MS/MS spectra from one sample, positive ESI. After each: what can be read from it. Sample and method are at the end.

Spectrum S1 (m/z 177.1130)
177.1128: 100 [precursor]; 150.1021: 7 [C8H12N3+ (HCN lost)]; 136.0864: 5 [C7H10N3+ (C2H3N lost)]; 122.0709: 3 [C6H8N3+ (C3H5N lost)]; 97.0757: 2 [C5H9N2+ (C4H4N2 lost)]; 109.0756: 2 [C6H9N2+ (C3H4N2 lost)]; 95.0600: 2 [C5H7N2+ (C4H6N2 lost)]; 56.0492: 2 [C3H6N+]; 83.0600: 2 [C4H7N2+ (C5H6N2 lost)]; 110.0709: 2 [C5H8N3+ (C4H5N lost)]
Identity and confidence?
Ion formula C9H13N4+; adduct and structure open. Confidence 0.96. Elutes at 4.0 min.

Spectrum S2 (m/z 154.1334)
154.1333: 100 [precursor]; 112.0865: 19 [C5H10N3+ (C3H6 lost)]; 113.9632: 18; 56.0493: 14 [C3H6N+ (C5H10N2 lost)]; 136.0865: 13; 72.0806: 12 [C4H10N+ (C4H6N2 lost)]; 128.1066: 9; 83.0601: 9 [C4H7N2+ (C4H9N lost)]; 97.0756: 9 [C5H9N2+ (C3H7N lost)]; 113.1069: 8 [C6H13N2+ (C2H3N lost)]
What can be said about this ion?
Ion formula C8H16N3+; adduct and structure open. Confidence 0.96. Elutes at 4.1 min.

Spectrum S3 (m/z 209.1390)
209.1393: 100 [precursor]; 73.0646: 31 [C4H9O+]; 56.0493: 23 [C3H6N+]; 97.0757: 16 [C5H9N2+]; 138.1022: 15 [C7H12N3+ (C3H5NO lost)]; 150.1022: 15 [C8H12N3+ (C2H5NO lost)]; 74.0679: 15; 58.0650: 14 [C3H8N+]; 182.1281: 13 [C9H16N3O+ (HCN lost)]; 59.0490: 13 [C3H7O+]
What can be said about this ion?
Ion formula C10H17N4O+; adduct and structure open. Another ion of the same compound would help confirm this. Confidence 0.92. Elutes at 4.1 min.

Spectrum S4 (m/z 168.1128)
168.1126: 100 [precursor]; 56.0493: 13 [C3H6N+]; 126.1021: 13 [C6H12N3+ (C2H2O lost)]; 97.0756: 10 [C5H9N2+ (C3H5NO lost)]; 150.1021: 9 [C8H12N3+ (H2O lost)]; 112.0865: 8 [C5H10N3+ (C3H4O lost)]; 58.0649: 7 [C3H8N+]; 85.0757: 7 [C4H9N2+ (C4H5NO lost)]; 70.0649: 6 [C4H8N+ (C4H6N2O lost)]; 109.0756: 6 [C6H9N2+ (C2H5NO lost)]
What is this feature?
Ion formula C8H14N3O+; adduct and structure open. Confidence 0.93. Elutes at 4.0 min.

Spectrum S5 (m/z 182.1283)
182.1280: 100 [precursor]; 56.0493: 22 [C3H6N+]; 155.1174: 15 [C8H15N2O+ (HCN lost)]; 140.0814: 15 [C6H10N3O+ (C3H6 lost)]; 58.0649: 15 [C3H8N+]; 97.0756: 13 [C5H9N2+ (C4H7NO lost)]; 70.0649: 12 [C4H8N+]; 139.0862: 10 [C7H11N2O+ (C2H5N lost)]; 44.0493: 10 [C2H6N+]; 111.0912: 9 [C6H11N2+ (C3H5NO lost)]
Best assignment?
Ion formula C9H16N3O+; adduct and structure open. Confidence 0.97. Elutes at 4.0 min.

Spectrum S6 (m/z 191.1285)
191.1284: 100 [precursor]; 164.1177: 9 [C9H14N3+ (HCN lost)]; 150.1021: 5 [C8H12N3+ (C2H3N lost)]; 163.0973: 4 [C8H11N4+ (C2H4 lost)]; 83.0601: 4 [C4H7N2+]; 136.0865: 4 [C7H10N3+ (C3H5N lost)]; 110.0709: 4 [C5H8N3+ (C5H7N lost)]; 59.0490: 3; 56.0493: 3 [C3H6N+]; 109.0756: 3 [C6H9N2+ (C4H6N2 lost)]
Annotation?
Tentative composition C10H15N4+. Confidence 0.72. Elutes at 4.0 min.

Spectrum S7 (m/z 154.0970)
154.0970: 100 [precursor]; 72.0805: 25 [C4H10N+ (C3H2N2O lost)]; 128.1065: 21; 127.0861: 20 [C6H11N2O+ (HCN lost)]; 56.0493: 15 [C3H6N+ (C4H6N2O lost)]; 113.9632: 15; 112.0865: 13 [C5H10N3+ (C2H2O lost)]; 58.0649: 13 [C3H8N+ (C4H4N2O lost)]; 83.0601: 13 [C4H7N2+ (C3H5NO lost)]; 111.0912: 11 [C6H11N2+ (HNCO lost)]
Which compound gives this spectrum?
Ion formula C7H12N3O+; adduct and structure open. Confidence 0.99. Elutes at 4.0 min.

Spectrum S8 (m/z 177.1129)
177.1129: 100 [precursor]; 150.1022: 7 [C8H12N3+ (HCN lost)]; 136.0865: 6 [C7H10N3+ (C2H3N lost)]; 97.0757: 3 [C5H9N2+ (C4H4N2 lost)]; 109.0756: 2 [C6H9N2+ (C3H4N2 lost)]; 56.0493: 2 [C3H6N+]; 95.0600: 2 [C5H7N2+ (C4H6N2 lost)]; 122.0709: 2 [C6H8N3+ (C3H5N lost)]; 83.0601: 2 [C4H7N2+ (C5H6N2 lost)]; 110.0709: 2 [C5H8N3+ (C4H5N lost)]
What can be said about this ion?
Ion formula C9H13N4+; adduct and structure open. Confidence 0.96. Elutes at 4.1 min.

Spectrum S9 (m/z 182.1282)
182.1281: 100 [precursor]; 56.0493: 17 [C3H6N+]; 140.0814: 13 [C6H10N3O+ (C3H6 lost)]; 58.0650: 11 [C3H8N+]; 155.1174: 11 [C8H15N2O+ (HCN lost)]; 70.0649: 11 [C4H8N+]; 97.0756: 10 [C5H9N2+ (C4H7NO lost)]; 44.0494: 9 [C2H6N+]; 139.0862: 9 [C7H11N2O+ (C2H5N lost)]; 83.0601: 8 [C4H7N2+ (C5H9NO lost)]
Which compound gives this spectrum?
Ion formula C9H16N3O+; adduct and structure open. Confidence 0.97. Elutes at 4.0 min.

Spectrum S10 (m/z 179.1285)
179.1284: 100 [precursor]; 152.1178: 16 [C8H14N3+ (HCN lost)]; 138.1022: 14 [C7H12N3+ (C2H3N lost)]; 125.0944: 9; 97.0756: 7 [C5H9N2+ (C4H6N2 lost)]; 73.0282: 7; 162.1022: 7 [C9H12N3+ (NH3 lost)]; 56.0493: 6 [C3H6N+]; 136.0865: 6 [C7H10N3+ (C2H5N lost)]; 153.1018: 6
Identity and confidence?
Ion formula C9H15N4+; adduct and structure open. Confidence 0.93. Elutes at 4.1 min.

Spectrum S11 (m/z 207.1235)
73.0645: 100 [C4H9O+]; 207.1232: 67 [precursor]; 59.0489: 22 [C3H7O+]; 180.1125: 9 [C9H14N3O+ (HCN lost)]; 56.0493: 7 [C3H6N+]; 97.0756: 7 [C5H9N2+]; 124.0864: 6 [C6H10N3+ (C4H5NO lost)]; 57.0333: 6 [C3H5O+]; 165.1128: 6 [C8H13N4+ (C2H2O lost)]; 83.0600: 6 [C4H7N2+]
Identity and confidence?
Tentative composition C10H15N4O+. Confidence 0.82. Elutes at 4.0 min.

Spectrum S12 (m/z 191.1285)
191.1284: 100 [precursor]; 164.1177: 12 [C9H14N3+ (HCN lost)]; 150.1022: 7 [C8H12N3+ (C2H3N lost)]; 163.0972: 5 [C8H11N4+ (C2H4 lost)]; 83.0601: 5 [C4H7N2+]; 122.0709: 5 [C6H8N3+ (C4H7N lost)]; 109.0756: 4 [C6H9N2+ (C4H6N2 lost)]; 73.0282: 4; 136.0866: 4 [C7H10N3+ (C3H5N lost)]; 59.0490: 4
Best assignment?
Tentative composition C10H15N4+. Confidence 0.72. Elutes at 4.0 min.

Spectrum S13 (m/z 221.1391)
221.1388: 100 [precursor]; 194.1280: 12 [C10H16N3O+ (HCN lost)]; 97.0756: 10 [C5H9N2+]; 56.0493: 10 [C3H6N+]; 58.0649: 9 [C3H8N+]; 162.1020: 9 [C9H12N3+ (C2H5NO lost)]; 179.0920: 8 [C8H11N4O+ (C3H6 lost)]; 83.0601: 8 [C4H7N2+]; 180.1124: 8 [C9H14N3O+ (C2H3N lost)]; 150.1022: 7 [C8H12N3+ (C3H5NO lost)]
Annotation?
Tentative composition C11H17N4O+. Confidence 0.83. Elutes at 4.0 min.

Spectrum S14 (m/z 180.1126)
180.1126: 100 [precursor]; 138.1021: 39 [C7H12N3+ (C2H2O lost)]; 153.1018: 31 [C8H13N2O+ (HCN lost)]; 152.1178: 20 [C8H14N3+ (CO lost)]; 97.0757: 17 [C5H9N2+ (C4H5NO lost)]; 111.0913: 16 [C6H11N2+ (C3H3NO lost)]; 58.0649: 14 [C3H8N+]; 72.0806: 13 [C4H10N+]; 56.0493: 13 [C3H6N+]; 83.0601: 12 [C4H7N2+ (C5H7NO lost)]
Identity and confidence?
Tentative composition C9H14N3O+. May be an in-source fragment. Confidence 0.84. Elutes at 4.0 min.

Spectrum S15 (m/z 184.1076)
184.1074: 100 [precursor]; 56.0493: 45 [C3H6N+]; 142.0970: 34 [C6H12N3O+ (C2H2O lost)]; 124.0865: 24 [C6H10N3+ (C2H4O2 lost)]; 99.0549: 18 [C4H7N2O+ (C4H7NO lost)]; 58.0649: 18 [C3H8N+]; 85.0757: 16 [C4H9N2+ (C4H5NO2 lost)]; 125.0705: 14 [C6H9N2O+ (C2H5NO lost)]; 166.0969: 14 [C8H12N3O+ (H2O lost)]; 73.0758: 13 [C3H9N2+]
Identity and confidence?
Ion formula C8H14N3O2+; adduct and structure open. Confidence 0.99. Elutes at 4.0 min.

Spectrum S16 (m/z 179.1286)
179.1284: 100 [precursor]; 152.1178: 14 [C8H14N3+ (HCN lost)]; 138.1022: 13 [C7H12N3+ (C2H3N lost)]; 73.0282: 11; 125.0943: 9; 136.0865: 7 [C7H10N3+ (C2H5N lost)]; 97.0757: 7 [C5H9N2+ (C4H6N2 lost)]; 162.1020: 6 [C9H12N3+ (NH3 lost)]; 83.0601: 6 [C4H7N2+ (C5H8N2 lost)]; 56.0493: 6 [C3H6N+]
What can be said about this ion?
Ion formula C9H15N4+; adduct and structure open. Confidence 0.93. Elutes at 4.1 min.

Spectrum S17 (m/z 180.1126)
180.1126: 100 [precursor]; 138.1021: 35 [C7H12N3+ (C2H2O lost)]; 153.1017: 28 [C8H13N2O+ (HCN lost)]; 152.1178: 19 [C8H14N3+ (CO lost)]; 97.0756: 17 [C5H9N2+ (C4H5NO lost)]; 58.0649: 15 [C3H8N+]; 56.0493: 15 [C3H6N+]; 111.0913: 14 [C6H11N2+ (C3H3NO lost)]; 83.0601: 11 [C4H7N2+ (C5H7NO lost)]; 72.0805: 10 [C4H10N+]
Annotation?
Tentative composition C9H14N3O+. May be an in-source fragment. Confidence 0.83. Elutes at 4.0 min.

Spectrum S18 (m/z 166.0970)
166.0970: 100 [precursor]; 124.0865: 33 [C6H10N3+ (C2H2O lost)]; 138.1022: 30 [C7H12N3+ (CO lost)]; 97.0757: 22 [C5H9N2+ (C3H3NO lost)]; 139.0862: 19 [C7H11N2O+ (HCN lost)]; 139.1225: 18; 58.0650: 16 [C3H8N+]; 56.0493: 15 [C3H6N+]; 44.0494: 14 [C2H6N+]; 83.0601: 13 [C4H7N2+ (C4H5NO lost)]
Identity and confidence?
Ion formula C8H12N3O+; adduct and structure open. Confidence 0.96. Elutes at 4.0 min.

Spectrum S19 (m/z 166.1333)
166.1333: 100 [precursor]; 124.0865: 12 [C6H10N3+ (C3H6 lost)]; 138.1022: 11 [C7H12N3+ (C2H4 lost)]; 56.0493: 7 [C3H6N+]; 58.0650: 6 [C3H8N+]; 97.0757: 6 [C5H9N2+ (C4H7N lost)]; 139.1226: 5 [C8H15N2+ (HCN lost)]; 139.0862: 5; 111.0787: 5; 84.9594: 4
Annotation?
Ion formula C9H16N3+; adduct and structure open. Confidence 0.98. Elutes at 4.1 min.

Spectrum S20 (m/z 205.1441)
205.1440: 100 [precursor]; 178.1333: 6 [C10H16N3+ (HCN lost)]; 124.0864: 6 [C6H10N3+ (C5H7N lost)]; 177.1126: 5; 163.0974: 5 [C8H11N4+ (C3H6 lost)]; 56.0493: 5 [C3H6N+]; 136.0865: 5 [C7H10N3+ (C4H7N lost)]; 97.0757: 4 [C5H9N2+]; 150.1023: 4 [C8H12N3+ (C3H5N lost)]; 164.1179: 4 [C9H14N3+ (C2H3N lost)]
What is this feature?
Tentative composition C11H17N4+. Confidence 0.60. Elutes at 4.1 min.

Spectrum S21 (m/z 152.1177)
152.1177: 100 [precursor]; 124.0865: 8 [C6H10N3+ (C2H4 lost)]; 56.0493: 5 [C3H6N+ (C5H8N2 lost)]; 125.1069: 5 [C7H13N2+ (HCN lost)]; 111.0913: 5 [C6H11N2+ (C2H3N lost)]; 97.0756: 4 [C5H9N2+ (C3H5N lost)]; 110.0709: 4 [C5H8N3+ (C3H6 lost)]; 83.0601: 3 [C4H7N2+ (C4H7N lost)]; 71.0601: 3 [C3H7N2+ (C5H7N lost)]; 44.0494: 3 [C2H6N+]
Which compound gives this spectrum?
Ion formula C8H14N3+; adduct and structure open. Confidence 0.99. Elutes at 4.1 min.

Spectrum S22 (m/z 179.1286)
179.1284: 100 [precursor]; 152.1178: 16 [C8H14N3+ (HCN lost)]; 138.1022: 14 [C7H12N3+ (C2H3N lost)]; 125.0943: 9; 97.0756: 7 [C5H9N2+ (C4H6N2 lost)]; 162.1020: 5 [C9H12N3+ (NH3 lost)]; 153.1017: 5; 56.0493: 5 [C3H6N+]; 136.0865: 5 [C7H10N3+ (C2H5N lost)]; 109.0757: 4 [C6H9N2+ (C3H6N2 lost)]
Best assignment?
Tentative composition C9H15N4+. Confidence 0.79. Elutes at 4.1 min.

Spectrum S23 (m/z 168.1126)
168.1126: 100 [precursor]; 141.1018: 15 [C7H13N2O+ (HCN lost)]; 56.0493: 12 [C3H6N+]; 126.1021: 11 [C6H12N3+ (C2H2O lost)]; 72.0806: 11 [C4H10N+ (C4H4N2O lost)]; 58.0649: 11 [C3H8N+]; 97.0757: 11 [C5H9N2+ (C3H5NO lost)]; 70.0649: 9 [C4H8N+ (C4H6N2O lost)]; 150.1021: 9 [C8H12N3+ (H2O lost)]; 44.0493: 9 [C2H6N+]
Annotation?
Ion formula C8H14N3O+; adduct and structure open. Confidence 0.93. Elutes at 4.0 min.

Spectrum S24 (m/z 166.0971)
166.0971: 100 [precursor]; 138.1021: 48 [C7H12N3+ (CO lost)]; 124.0865: 34 [C6H10N3+ (C2H2O lost)]; 111.0787: 27; 97.0756: 21 [C5H9N2+ (C3H3NO lost)]; 56.0493: 20 [C3H6N+]; 58.0650: 18 [C3H8N+]; 139.1225: 15; 111.0912: 14 [C6H11N2+ (C2HNO lost)]; 139.0862: 13 [C7H11N2O+ (HCN lost)]
What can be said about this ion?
Ion formula C8H12N3O+; adduct and structure open. Confidence 0.96. Elutes at 4.0 min.

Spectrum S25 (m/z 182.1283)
182.1281: 100 [precursor]; 56.0493: 18 [C3H6N+]; 155.1174: 18 [C8H15N2O+ (HCN lost)]; 140.0814: 16 [C6H10N3O+ (C3H6 lost)]; 58.0650: 15 [C3H8N+]; 139.0862: 14 [C7H11N2O+ (C2H5N lost)]; 97.0756: 13 [C5H9N2+ (C4H7NO lost)]; 113.9633: 13; 70.0649: 13 [C4H8N+]; 83.0601: 12 [C4H7N2+ (C5H9NO lost)]
What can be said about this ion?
Ion formula C9H16N3O+; adduct and structure open. Confidence 0.97. Elutes at 4.0 min.

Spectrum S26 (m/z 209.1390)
209.1388: 100 [precursor]; 56.0493: 21 [C3H6N+]; 73.0646: 17 [C4H9O+]; 150.1022: 16 [C8H12N3+ (C2H5NO lost)]; 166.0972: 12 [C8H12N3O+ (C2H5N lost)]; 97.0757: 12 [C5H9N2+]; 182.1282: 12 [C9H16N3O+ (HCN lost)]; 138.1021: 12 [C7H12N3+ (C3H5NO lost)]; 58.0650: 12 [C3H8N+]; 192.1126: 11 [C10H14N3O+ (NH3 lost)]
Annotation?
Ion formula C10H17N4O+; adduct and structure open. Another ion of the same compound would help confirm this. Confidence 0.92. Elutes at 4.1 min.

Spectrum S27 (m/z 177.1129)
177.1129: 100 [precursor]; 150.1021: 8 [C8H12N3+ (HCN lost)]; 136.0865: 6 [C7H10N3+ (C2H3N lost)]; 59.0490: 3; 56.0493: 3 [C3H6N+]; 109.0756: 2 [C6H9N2+ (C3H4N2 lost)]; 122.0708: 2 [C6H8N3+ (C3H5N lost)]; 95.0600: 2 [C5H7N2+ (C4H6N2 lost)]; 83.0601: 2 [C4H7N2+ (C5H6N2 lost)]; 110.0708: 2 [C5H8N3+ (C4H5N lost)]
Annotation?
Ion formula C9H13N4+; adduct and structure open. Confidence 0.96. Elutes at 4.1 min.

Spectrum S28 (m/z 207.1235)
73.0645: 100 [C4H9O+]; 207.1232: 41 [precursor]; 59.0490: 21 [C3H7O+]; 130.9660: 8; 57.0333: 6 [C3H5O+]; 180.1124: 5 [C9H14N3O+ (HCN lost)]; 97.0756: 4 [C5H9N2+]; 164.1177: 4; 56.0493: 4; 131.9500: 4
What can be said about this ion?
Tentative composition C10H15N4O+. Confidence 0.82. Elutes at 4.0 min.

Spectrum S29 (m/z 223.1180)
223.1182: 100 [precursor]; 73.0282: 54 [C3H5O2+]; 89.0594: 37; 97.0756: 26 [C5H9N2+]; 196.1435: 26; 181.1075: 26 [C8H13N4O+ (C2H2O lost)]; 56.0493: 26 [C3H6N+]; 180.1126: 23 [C9H14N3O+ (HNCO lost)]; 73.0646: 22 [C4H9O+]; 58.0649: 21 [C3H8N+]
What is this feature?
Tentative composition C10H15N4O2+. Confidence 0.88. Elutes at 4.0 min.

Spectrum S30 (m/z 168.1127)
168.1126: 100 [precursor]; 141.1018: 18 [C7H13N2O+ (HCN lost)]; 72.0805: 14 [C4H10N+ (C4H4N2O lost)]; 58.0649: 14 [C3H8N+]; 56.0493: 13 [C3H6N+]; 97.0757: 11 [C5H9N2+ (C3H5NO lost)]; 44.0494: 10 [C2H6N+]; 126.1021: 10 [C6H12N3+ (C2H2O lost)]; 83.0601: 9 [C4H7N2+ (C4H7NO lost)]; 70.0649: 9 [C4H8N+ (C4H6N2O lost)]
Identity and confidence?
Ion formula C8H14N3O+; adduct and structure open. Confidence 0.93. Elutes at 4.0 min.

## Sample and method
Source: Archangium primigenium
Mass spectrometer: Orbitrap Fusion
Sample metadata: method: Orbitrap Fusion
Project: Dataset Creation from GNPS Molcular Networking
Keywords: Archangium
Repository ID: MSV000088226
